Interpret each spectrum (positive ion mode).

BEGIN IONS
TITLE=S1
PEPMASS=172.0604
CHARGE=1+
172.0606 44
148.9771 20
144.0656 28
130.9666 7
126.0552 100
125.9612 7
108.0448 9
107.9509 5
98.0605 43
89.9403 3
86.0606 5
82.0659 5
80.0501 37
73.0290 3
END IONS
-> The ion is C7H10NO4+. Retention 5.2 min.
Assigned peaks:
  80.0501 C5H6N+
  82.0659 C5H8N+
  86.0606 C4H8NO+
  98.0605 C5H8NO+
  108.0448 C6H6NO+
  126.0552 C6H8NO2+
  144.0656 C6H10NO3+
  172.0606 C7H10NO4+ precursor

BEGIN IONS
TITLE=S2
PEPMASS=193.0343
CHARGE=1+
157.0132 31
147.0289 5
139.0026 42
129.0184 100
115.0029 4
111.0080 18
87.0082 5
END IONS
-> Neutral formula C6H8O7 ([M+H]+); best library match Citric acid, SMILES OC(=O)C(O)(CC(=O)O)CC(=O)O. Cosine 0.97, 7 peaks. Retention 5.2 min.
Assigned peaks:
  87.0082 C3H3O3+
  111.0080 C5H3O3+
  115.0029 C4H3O4+
  129.0184 C5H5O4+
  147.0289 C5H7O5+
  157.0132 C6H5O5+

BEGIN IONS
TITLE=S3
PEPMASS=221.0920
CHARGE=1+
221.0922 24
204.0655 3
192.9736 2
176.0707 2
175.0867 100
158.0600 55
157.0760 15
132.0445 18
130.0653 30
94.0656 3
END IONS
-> Ion C11H13N2O3+, likely [M+H]+ of C11H12N2O3; structure open. Class: Indoles and derivatives. Retention 5.3 min.
Possible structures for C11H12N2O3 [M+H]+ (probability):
  Oxindolylalanine, NC(CC1C(=O)Nc2ccccc21)C(=O)O, p=52%
  O=C(O)C1CC2c3ccccc3NOC2N1, p=4%
  2-(3-amino-2-oxo-3,4-dihydro-1H-quinolin-4-yl)acetic acid, NC1C(=O)Nc2ccccc2C1CC(=O)O, p=4%
  O=C(O)C1CC2(O)c3ccccc3NC2N1, p=3%
  none of these, p=37%
Assigned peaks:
  130.0653 C9H8N+
  132.0445 C8H6NO+
  157.0760 C10H9N2+
  158.0600 C10H8NO+
  175.0867 C10H11N2O+
  221.0922 C11H13N2O3+ precursor

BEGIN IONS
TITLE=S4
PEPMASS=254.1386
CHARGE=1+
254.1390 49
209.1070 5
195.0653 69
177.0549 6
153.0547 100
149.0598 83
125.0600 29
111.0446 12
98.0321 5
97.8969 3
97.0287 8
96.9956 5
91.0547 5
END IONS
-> The ion is C13H20NO4+. Retention 5.5 min.
Assigned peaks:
  91.0547 C7H7+
  97.0287 C5H5O2+
  111.0446 C6H7O2+
  125.0600 C7H9O2+
  149.0598 C9H9O2+
  153.0547 C8H9O3+
  177.0549 C10H9O3+
  195.0653 C10H11O4+
  254.1390 C13H20NO4+ precursor

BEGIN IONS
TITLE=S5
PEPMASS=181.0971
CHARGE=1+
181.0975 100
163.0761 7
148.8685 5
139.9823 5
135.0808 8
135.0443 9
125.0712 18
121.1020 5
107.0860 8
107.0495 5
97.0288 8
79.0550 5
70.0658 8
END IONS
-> The ion is C9H13N2O2+. Retention 5.6 min.
Assigned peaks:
  70.0658 C4H8N+
  79.0550 C6H7+
  97.0288 C5H5O2+
  107.0495 C7H7O+
  107.0860 C8H11+
  125.0712 C6H9N2O+
  135.0443 C8H7O2+
  181.0975 C9H13N2O2+ precursor

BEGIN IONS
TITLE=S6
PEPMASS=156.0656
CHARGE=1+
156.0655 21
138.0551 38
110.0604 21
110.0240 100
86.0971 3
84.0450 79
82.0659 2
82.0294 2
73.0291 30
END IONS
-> Ion C7H10NO3+, likely [M+H]+ of C7H9NO3; structure open. Retention 5.7 min.
Assigned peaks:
  73.0291 C3H5O2+
  84.0450 C4H6NO+
  110.0240 C5H4NO2+
  110.0604 C6H8NO+
  138.0551 C7H8NO2+
  156.0655 C7H10NO3+ precursor

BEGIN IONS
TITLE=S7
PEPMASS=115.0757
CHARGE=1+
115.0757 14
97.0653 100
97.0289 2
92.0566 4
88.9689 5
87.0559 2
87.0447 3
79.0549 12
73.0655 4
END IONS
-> Ion C6H11O2+, likely [M+H]+ of C6H10O2; structure open. Retention 5.9 min.
Possible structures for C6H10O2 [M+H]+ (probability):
  3-hexenoic acid, CCC=CCC(=O)O, p=19%
  5-Hexanolide, CC1CCCC(=O)O1, p=6%
  Hexane-2,5-dione, CC(=O)CCC(C)=O, p=6%
  4-Methyl-2-pentenoic acid, CC(C)C=CC(=O)O, p=5%
  Cyclopentanecarboxylic acid, O=C(O)C1CCCC1, p=4%
  none of these, p=60%
Assigned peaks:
  73.0655 C4H9O+
  79.0549 C6H7+
  97.0653 C6H9O+
  115.0757 C6H11O2+ precursor

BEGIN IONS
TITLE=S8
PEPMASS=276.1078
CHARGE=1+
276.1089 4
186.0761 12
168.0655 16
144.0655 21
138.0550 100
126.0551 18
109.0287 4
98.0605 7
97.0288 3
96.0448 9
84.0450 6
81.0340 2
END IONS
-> The ion is C11H18NO7+. Class: Organooxygen compounds. Retention 5.9 min.
Assigned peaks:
  84.0450 C4H6NO+
  96.0448 C5H6NO+
  98.0605 C5H8NO+
  126.0551 C6H8NO2+
  138.0550 C7H8NO2+
  144.0655 C6H10NO3+
  168.0655 C8H10NO3+
  186.0761 C8H12NO4+
  276.1089 C11H18NO7+ precursor

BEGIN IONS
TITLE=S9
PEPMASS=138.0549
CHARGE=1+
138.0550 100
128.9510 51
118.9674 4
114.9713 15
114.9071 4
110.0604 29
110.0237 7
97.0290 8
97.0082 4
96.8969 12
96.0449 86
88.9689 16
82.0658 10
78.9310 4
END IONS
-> The ion is C7H8NO2+. May be an in-source fragment. Retention 5.9 min.
Assigned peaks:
  82.0658 C5H8N+
  96.0449 C5H6NO+
  97.0290 C5H5O2+
  110.0237 C5H4NO2+
  110.0604 C6H8NO+
  138.0550 C7H8NO2+ precursor

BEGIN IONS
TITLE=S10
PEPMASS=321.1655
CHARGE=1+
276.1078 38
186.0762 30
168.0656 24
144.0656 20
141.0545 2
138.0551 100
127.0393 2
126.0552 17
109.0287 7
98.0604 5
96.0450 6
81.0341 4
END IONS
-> The ion is C13H25N2O7+. Retention 5.9 min.
Assigned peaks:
  96.0450 C5H6NO+
  98.0604 C5H8NO+
  109.0287 C6H5O2+
  126.0552 C6H8NO2+
  138.0551 C7H8NO2+
  144.0656 C6H10NO3+
  168.0656 C8H10NO3+
  186.0762 C8H12NO4+
  276.1078 C11H18NO7+

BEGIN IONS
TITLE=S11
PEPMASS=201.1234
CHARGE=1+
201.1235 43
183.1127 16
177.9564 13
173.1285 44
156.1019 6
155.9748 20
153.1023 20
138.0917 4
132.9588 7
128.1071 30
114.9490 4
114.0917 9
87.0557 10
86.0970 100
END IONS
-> The ion is C9H17N2O3+. Retention 6.2 min.
Assigned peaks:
  86.0970 C5H12N+
  87.0557 C3H7N2O+
  114.0917 C6H12NO+
  128.1071 C7H14NO+
  138.0917 C8H12NO+
  153.1023 C8H13N2O+
  156.1019 C8H14NO2+
  173.1285 C8H17N2O2+
  183.1127 C9H15N2O2+
  201.1235 C9H17N2O3+ precursor

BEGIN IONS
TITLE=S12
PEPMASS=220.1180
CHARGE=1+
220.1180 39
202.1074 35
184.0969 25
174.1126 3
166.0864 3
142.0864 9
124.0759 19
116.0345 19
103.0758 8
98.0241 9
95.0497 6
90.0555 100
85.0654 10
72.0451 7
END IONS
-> C9H17NO5, seen as [M+H]+. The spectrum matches pantothenic acid, CC(C)(CO)C(O)C(=O)NCCC(=O)O (MSI level 2). Retention 6.6 min.
Assigned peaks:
  72.0451 C3H6NO+
  85.0654 C5H9O+
  90.0555 C3H8NO2+
  95.0497 C6H7O+
  98.0241 C4H4NO2+
  103.0758 C5H11O2+ (*C(O)C(C)(C)CO)
  116.0345 C4H6NO3+ (*C(=O)NCCC(=O)O)
  124.0759 C7H10NO+
  142.0864 C7H12NO2+
  166.0864 C9H12NO2+
  174.1126 C8H16NO3+
  184.0969 C9H14NO3+
  202.1074 C9H16NO4+
  220.1180 C9H18NO5+ precursor

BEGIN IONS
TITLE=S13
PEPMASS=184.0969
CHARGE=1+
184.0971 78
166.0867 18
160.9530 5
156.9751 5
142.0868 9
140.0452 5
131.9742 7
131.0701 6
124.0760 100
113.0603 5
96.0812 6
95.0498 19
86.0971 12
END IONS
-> The ion is C9H14NO3+. Retention 6.6 min.
Assigned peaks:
  86.0971 C5H12N+
  95.0498 C6H7O+
  96.0812 C6H10N+
  113.0603 C6H9O2+
  124.0760 C7H10NO+
  131.0701 C6H11O3+
  142.0868 C7H12NO2+
  166.0867 C9H12NO2+
  184.0971 C9H14NO3+ precursor

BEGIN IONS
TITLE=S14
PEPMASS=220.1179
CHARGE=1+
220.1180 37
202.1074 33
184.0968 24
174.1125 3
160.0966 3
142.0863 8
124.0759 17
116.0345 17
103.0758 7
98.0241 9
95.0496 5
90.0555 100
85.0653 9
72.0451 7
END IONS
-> [M+H]+, C9H17NO5, CC(C)(CO)C(O)C(=O)NCCC(=O)O, pantothenic acid [level 2]. Retention 6.9 min.
Assigned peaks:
  72.0451 C3H6NO+
  85.0653 C5H9O+
  90.0555 C3H8NO2+
  95.0496 C6H7O+
  98.0241 C4H4NO2+
  103.0758 C5H11O2+ (*C(O)C(C)(C)CO)
  116.0345 C4H6NO3+ (*C(=O)NCCC(=O)O)
  124.0759 C7H10NO+
  142.0863 C7H12NO2+
  160.0966 C7H14NO3+ (*CNC(=O)C(O)C(C)(C)CO)
  174.1125 C8H16NO3+
  184.0968 C9H14NO3+
  202.1074 C9H16NO4+
  220.1180 C9H18NO5+ precursor

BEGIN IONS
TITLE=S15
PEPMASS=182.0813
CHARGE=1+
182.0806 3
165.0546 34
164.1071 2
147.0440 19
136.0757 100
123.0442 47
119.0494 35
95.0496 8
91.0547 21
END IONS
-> The ion is C9H12NO3+. Retention 7.4 min.
Assigned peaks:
  91.0547 C7H7+
  95.0496 C6H7O+
  119.0494 C8H7O+
  123.0442 C7H7O2+
  136.0757 C8H10NO+
  147.0440 C9H7O2+
  165.0546 C9H9O3+
  182.0806 C9H12NO3+ precursor

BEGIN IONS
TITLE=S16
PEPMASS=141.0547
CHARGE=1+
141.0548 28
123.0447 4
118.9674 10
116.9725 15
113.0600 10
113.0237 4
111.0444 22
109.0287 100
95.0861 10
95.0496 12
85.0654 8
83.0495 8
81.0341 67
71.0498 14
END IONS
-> Ion C7H9O3+, likely [M+H]+ of C7H8O3; structure open. Retention 7.4 min.
Assigned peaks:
  71.0498 C4H7O+
  81.0341 C5H5O+
  83.0495 C5H7O+
  85.0654 C5H9O+
  95.0496 C6H7O+
  109.0287 C6H5O2+
  111.0444 C6H7O2+
  113.0237 C5H5O3+
  113.0600 C6H9O2+
  123.0447 C7H7O2+
  141.0548 C7H9O3+ precursor

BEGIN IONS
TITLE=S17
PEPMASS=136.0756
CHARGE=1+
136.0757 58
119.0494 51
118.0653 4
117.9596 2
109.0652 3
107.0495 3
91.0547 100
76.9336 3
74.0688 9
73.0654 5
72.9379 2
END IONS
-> The ion is C8H10NO+. May be an in-source fragment. Retention 7.5 min.
Assigned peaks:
  91.0547 C7H7+
  118.0653 C8H8N+
  119.0494 C8H7O+
  136.0757 C8H10NO+ precursor

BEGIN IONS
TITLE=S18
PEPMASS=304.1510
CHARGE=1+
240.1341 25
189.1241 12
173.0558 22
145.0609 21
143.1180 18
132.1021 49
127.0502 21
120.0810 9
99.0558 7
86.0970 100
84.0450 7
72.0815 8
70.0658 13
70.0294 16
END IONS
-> Ion C12H22N3O6+, likely [M+H]+ of C12H21N3O6; structure open. Retention 7.6 min.
Possible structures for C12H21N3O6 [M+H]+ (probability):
  Asp-Gly-Leu, CC(C)CC(NC(=O)CNC(=O)C(N)CC(=O)O)C(=O)O, p=16%
  Asp-Gly-Ile, CCC(C)C(NC(=O)CNC(=O)C(N)CC(=O)O)C(=O)O, p=9%
  none of these, p=75%
Assigned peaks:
  70.0294 C3H4NO+
  70.0658 C4H8N+
  72.0815 C4H10N+
  84.0450 C4H6NO+
  86.0970 C5H12N+
  99.0558 C4H7N2O+
  120.0810 C8H10N+
  127.0502 C5H7N2O2+
  132.1021 C6H14NO2+
  143.1180 C7H15N2O+
  145.0609 C5H9N2O3+
  173.0558 C6H9N2O4+
  189.1241 C8H17N2O3+
  240.1341 C11H18N3O3+

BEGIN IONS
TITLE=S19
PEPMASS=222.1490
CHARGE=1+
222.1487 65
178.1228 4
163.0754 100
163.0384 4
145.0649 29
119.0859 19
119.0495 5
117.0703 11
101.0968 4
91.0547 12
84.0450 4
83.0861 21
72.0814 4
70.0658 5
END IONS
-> The ion is C13H20NO2+. Retention 7.7 min.
Assigned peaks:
  70.0658 C4H8N+
  72.0814 C4H10N+
  83.0861 C6H11+
  84.0450 C4H6NO+
  91.0547 C7H7+
  117.0703 C9H9+
  119.0495 C8H7O+
  119.0859 C9H11+
  145.0649 C10H9O+
  163.0754 C10H11O2+
  222.1487 C13H20NO2+ precursor

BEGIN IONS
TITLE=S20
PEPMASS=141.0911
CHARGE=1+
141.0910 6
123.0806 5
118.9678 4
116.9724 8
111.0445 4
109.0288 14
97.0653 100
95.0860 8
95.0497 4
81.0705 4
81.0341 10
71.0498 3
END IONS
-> The ion is C8H13O2+. Retention 7.9 min.
Assigned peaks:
  81.0341 C5H5O+
  81.0705 C6H9+
  95.0860 C7H11+
  97.0653 C6H9O+
  123.0806 C8H11O+
  141.0910 C8H13O2+ precursor

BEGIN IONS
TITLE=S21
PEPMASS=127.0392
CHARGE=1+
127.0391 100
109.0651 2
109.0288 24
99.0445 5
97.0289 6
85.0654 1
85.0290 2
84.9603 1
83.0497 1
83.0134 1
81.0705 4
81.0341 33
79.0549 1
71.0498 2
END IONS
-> Level 3: related to the [M+H-H2O]+ ion of 3,4-dihydroxyphenylglycol, OCC(O)c1ccc(O)c(O)c1, with -C2H2 (-26.0157 Da). That gives C6H7O3+. The link is tentative. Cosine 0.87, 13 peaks. Retention 8.0 min.
Assigned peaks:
  71.0498 C4H7O+
  81.0341 C5H5O+
  83.0134 C4H3O2+
  83.0497 C5H7O+
  85.0290 C4H5O2+
  97.0289 C5H5O2+
  99.0445 C5H7O2+
  109.0288 C6H5O2+
  127.0391 C6H7O3+ precursor

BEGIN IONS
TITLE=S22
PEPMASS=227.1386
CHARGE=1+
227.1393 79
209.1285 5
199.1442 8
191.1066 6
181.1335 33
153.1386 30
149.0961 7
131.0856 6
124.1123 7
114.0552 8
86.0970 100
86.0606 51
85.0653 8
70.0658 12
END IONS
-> Ion C11H19N2O3+, likely [M+H]+ of C11H18N2O3; structure open. Retention 8.2 min.
Possible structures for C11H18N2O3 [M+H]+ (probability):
  CC(C)CC1NC(=O)C2C(O)CCN2C1=O, p=27%
  cyclo(L-Leu-L-4-Hyp), CC(C)CC1NC(=O)C2CC(O)CN2C1=O, p=12%
  cyclo(2-Hydroxy-Pro-Leu), CC(C)CC1NC(=O)C2(O)CCCN2C1=O, p=9%
  CCC(C)C1NC(=O)C2C(O)CCN2C1=O, p=6%
  CC(C)CC1N=C(O)C2CCC(O)N2C1=O, p=6%
  none of these, p=40%
Assigned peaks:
  70.0658 C4H8N+
  85.0653 C5H9O+
  86.0606 C4H8NO+
  86.0970 C5H12N+
  114.0552 C5H8NO2+
  124.1123 C8H14N+
  131.0856 C10H11+
  149.0961 C10H13O+
  153.1386 C9H17N2+
  181.1335 C10H17N2O+
  199.1442 C10H19N2O2+
  209.1285 C11H17N2O2+
  227.1393 C11H19N2O3+ precursor

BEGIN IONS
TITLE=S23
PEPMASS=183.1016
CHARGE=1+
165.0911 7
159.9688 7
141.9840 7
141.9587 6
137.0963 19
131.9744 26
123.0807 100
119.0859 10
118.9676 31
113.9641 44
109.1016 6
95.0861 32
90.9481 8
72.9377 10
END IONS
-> The ion is C10H15O3+. Retention 8.4 min.
Assigned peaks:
  95.0861 C7H11+
  109.1016 C8H13+
  119.0859 C9H11+
  123.0807 C8H11O+
  137.0963 C9H13O+
  165.0911 C10H13O2+

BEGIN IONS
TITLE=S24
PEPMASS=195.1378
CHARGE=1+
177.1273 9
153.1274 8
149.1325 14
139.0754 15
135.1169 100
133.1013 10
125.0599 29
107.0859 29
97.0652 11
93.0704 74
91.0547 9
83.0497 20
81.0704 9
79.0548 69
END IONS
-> The ion is C12H19O2+. Retention 8.9 min.
Assigned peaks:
  79.0548 C6H7+
  81.0704 C6H9+
  83.0497 C5H7O+
  91.0547 C7H7+
  93.0704 C7H9+
  97.0652 C6H9O+
  107.0859 C8H11+
  125.0599 C7H9O2+
  133.1013 C10H13+
  135.1169 C10H15+
  139.0754 C8H11O2+
  149.1325 C11H17+
  153.1274 C10H17O+
  177.1273 C12H17O+

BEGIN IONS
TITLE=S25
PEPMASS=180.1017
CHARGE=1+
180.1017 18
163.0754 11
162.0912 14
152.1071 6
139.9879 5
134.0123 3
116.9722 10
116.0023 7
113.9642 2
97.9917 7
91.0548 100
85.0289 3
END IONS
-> Ion C10H14NO2+, likely [M+H]+ of C10H13NO2; structure open. Retention 8.9 min.
Possible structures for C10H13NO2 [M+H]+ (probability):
  2-(benzylamino)propanoic acid, CC(NCc1ccccc1)C(=O)O, p=17%
  none of these, p=83%
Assigned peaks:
  91.0548 C7H7+
  152.1071 C9H14NO+
  162.0912 C10H12NO+
  163.0754 C10H11O2+
  180.1017 C10H14NO2+ precursor

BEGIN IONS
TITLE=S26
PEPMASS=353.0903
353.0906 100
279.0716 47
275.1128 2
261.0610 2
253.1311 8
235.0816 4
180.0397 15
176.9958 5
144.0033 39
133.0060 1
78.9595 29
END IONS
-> Not annotated. Retention 9.2 min.

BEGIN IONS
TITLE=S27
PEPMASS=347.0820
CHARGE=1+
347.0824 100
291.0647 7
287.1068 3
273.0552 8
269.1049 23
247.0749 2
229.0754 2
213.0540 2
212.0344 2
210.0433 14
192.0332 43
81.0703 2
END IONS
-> No annotation. Retention 9.2 min.

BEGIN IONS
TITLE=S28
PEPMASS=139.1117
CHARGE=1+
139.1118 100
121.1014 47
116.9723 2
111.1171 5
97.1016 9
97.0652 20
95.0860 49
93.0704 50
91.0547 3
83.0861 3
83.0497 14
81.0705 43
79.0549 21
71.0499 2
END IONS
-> The ion is C9H15O+. Retention 9.2 min.
Assigned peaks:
  71.0499 C4H7O+
  79.0549 C6H7+
  81.0705 C6H9+
  83.0497 C5H7O+
  83.0861 C6H11+
  91.0547 C7H7+
  93.0704 C7H9+
  95.0860 C7H11+
  97.0652 C6H9O+
  97.1016 C7H13+
  111.1171 C8H15+
  121.1014 C9H13+
  139.1118 C9H15O+ precursor

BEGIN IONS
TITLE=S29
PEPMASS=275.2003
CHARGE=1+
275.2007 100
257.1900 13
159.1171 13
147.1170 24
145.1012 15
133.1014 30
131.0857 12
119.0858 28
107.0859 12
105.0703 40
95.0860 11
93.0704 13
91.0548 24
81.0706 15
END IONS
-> The ion is C18H27O2+. Retention 9.6 min.
Assigned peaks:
  81.0706 C6H9+
  91.0548 C7H7+
  93.0704 C7H9+
  95.0860 C7H11+
  105.0703 C8H9+
  107.0859 C8H11+
  119.0858 C9H11+
  131.0857 C10H11+
  133.1014 C10H13+
  145.1012 C11H13+
  147.1170 C11H15+
  159.1171 C12H15+
  257.1900 C18H25O+
  275.2007 C18H27O2+ precursor

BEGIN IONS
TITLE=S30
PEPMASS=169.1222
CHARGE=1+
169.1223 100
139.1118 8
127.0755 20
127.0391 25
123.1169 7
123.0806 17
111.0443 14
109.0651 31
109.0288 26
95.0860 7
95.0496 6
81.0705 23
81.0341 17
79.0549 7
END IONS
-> Ion C10H17O2+, likely [M+H]+ of C10H16O2; structure open. Retention 9.7 min.
Assigned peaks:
  79.0549 C6H7+
  81.0341 C5H5O+
  81.0705 C6H9+
  95.0496 C6H7O+
  95.0860 C7H11+
  109.0651 C7H9O+
  111.0443 C6H7O2+
  123.0806 C8H11O+
  123.1169 C9H15+
  127.0755 C7H11O2+
  139.1118 C9H15O+
  169.1223 C10H17O2+ precursor

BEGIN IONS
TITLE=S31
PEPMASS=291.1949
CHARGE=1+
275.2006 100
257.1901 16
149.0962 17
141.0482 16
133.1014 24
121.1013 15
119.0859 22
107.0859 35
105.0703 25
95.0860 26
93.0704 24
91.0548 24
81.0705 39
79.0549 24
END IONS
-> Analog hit: FA 18:2;O3 | [M+H-2H2O]+ | delta -2.0157 | -H2. Ion formula C18H27O3+. The scaffold is a hypothesis. Retention 9.7 min.
Assigned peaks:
  79.0549 C6H7+
  81.0705 C6H9+
  91.0548 C7H7+
  93.0704 C7H9+
  95.0860 C7H11+
  105.0703 C8H9+
  107.0859 C8H11+
  119.0859 C9H11+
  121.1013 C9H13+
  133.1014 C10H13+
  149.0962 C10H13O+

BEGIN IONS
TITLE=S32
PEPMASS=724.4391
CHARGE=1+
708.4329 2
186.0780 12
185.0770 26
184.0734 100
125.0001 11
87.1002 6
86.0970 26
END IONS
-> Unassigned. Retention 9.7 min.

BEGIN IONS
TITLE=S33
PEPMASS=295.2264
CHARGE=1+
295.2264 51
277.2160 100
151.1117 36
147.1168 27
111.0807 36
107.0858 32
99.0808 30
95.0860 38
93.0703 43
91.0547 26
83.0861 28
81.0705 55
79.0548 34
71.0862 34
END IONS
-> The ion is C18H31O3+. Retention 9.9 min.
Assigned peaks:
  71.0862 C5H11+
  79.0548 C6H7+
  81.0705 C6H9+
  83.0861 C6H11+
  91.0547 C7H7+
  93.0703 C7H9+
  95.0860 C7H11+
  99.0808 C6H11O+
  107.0858 C8H11+
  111.0807 C7H11O+
  147.1168 C11H15+
  151.1117 C10H15O+
  277.2160 C18H29O2+
  295.2264 C18H31O3+ precursor

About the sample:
Species named by the depositors: Streptomyces
Mass spectrometer: Q Exactive
Dataset: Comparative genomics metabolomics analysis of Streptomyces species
